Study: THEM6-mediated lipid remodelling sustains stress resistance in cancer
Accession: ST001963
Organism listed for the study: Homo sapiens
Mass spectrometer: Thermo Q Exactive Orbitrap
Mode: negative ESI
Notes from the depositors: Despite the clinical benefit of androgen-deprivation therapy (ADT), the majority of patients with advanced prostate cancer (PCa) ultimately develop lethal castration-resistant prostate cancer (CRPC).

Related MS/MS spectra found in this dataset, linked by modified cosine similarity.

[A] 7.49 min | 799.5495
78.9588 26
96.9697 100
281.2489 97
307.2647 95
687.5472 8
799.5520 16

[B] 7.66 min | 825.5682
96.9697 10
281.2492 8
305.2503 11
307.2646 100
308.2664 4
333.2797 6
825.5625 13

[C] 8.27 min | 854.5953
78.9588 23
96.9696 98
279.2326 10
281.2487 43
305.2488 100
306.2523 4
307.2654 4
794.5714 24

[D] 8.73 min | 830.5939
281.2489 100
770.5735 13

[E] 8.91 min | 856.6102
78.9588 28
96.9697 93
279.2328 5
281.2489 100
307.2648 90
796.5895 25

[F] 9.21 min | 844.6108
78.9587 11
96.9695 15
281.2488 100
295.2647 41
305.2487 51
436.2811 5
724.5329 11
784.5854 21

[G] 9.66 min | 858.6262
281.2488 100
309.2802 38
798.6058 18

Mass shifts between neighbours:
E - C: 2.0149 (+H2)
E - A: 57.0608 (+C3H7N)
G - E: 2.0159 (+H2)
E - F: 11.9995 (+C)
E - B: 31.0420 (+CH5N)
G - D: 28.0323 (+C2H4)

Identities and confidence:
C: Fragments are those of a phosphatidylcholine. Mass fits PC 18:1_20:3, C46H84NO8P, as [M+HCOO]-.
E: Level 3: PC 18:1_20:2 | C46H86NO8P | [M+HCOO]-. Double-bond positions are not determined.
A: Lipid: PG 18:1_20:2 (C44H81O10P, [M-H]-). Double-bond positions are not determined.
G: Fragments are those of a phosphatidylcholine. Mass fits PC 18:1_20:1, C46H88NO8P, as [M+HCOO]-.
F: Fragments are those of a phosphatidylcholine. Mass fits PC 18:1_19:1, C45H86NO8P, as [M+HCOO]-.
B: Ion C46H82O10P-, likely [M-H]- of C46H83O10P; structure open. Class: Glycerophospholipids.
D: Level 3: PC 18:1_18:1 | C44H84NO8P | [M+HCOO]-.
